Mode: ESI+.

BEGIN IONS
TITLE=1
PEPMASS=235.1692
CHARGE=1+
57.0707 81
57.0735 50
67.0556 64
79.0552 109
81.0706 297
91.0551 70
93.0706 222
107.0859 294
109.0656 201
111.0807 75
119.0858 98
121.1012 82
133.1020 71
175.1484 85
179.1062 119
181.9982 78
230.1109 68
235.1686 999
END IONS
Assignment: Composition C15H23O2+; not identified further. Elutes at 1635 s.
Peaks:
  235.1686: C15H23O2+ precursor
  175.1484: C13H19+ loss of C2H4O2
  133.1020: C10H13+
  121.1012: C9H13+
  119.0858: C9H11+
  111.0807: C7H11O+
  109.0656: C7H9O+
  107.0859: C8H11+
  93.0706: C7H9+
  91.0551: C7H7+
  81.0706: C6H9+
  79.0552: C6H7+
  57.0707: C4H9+

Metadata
MS platform: Q Exactive
Study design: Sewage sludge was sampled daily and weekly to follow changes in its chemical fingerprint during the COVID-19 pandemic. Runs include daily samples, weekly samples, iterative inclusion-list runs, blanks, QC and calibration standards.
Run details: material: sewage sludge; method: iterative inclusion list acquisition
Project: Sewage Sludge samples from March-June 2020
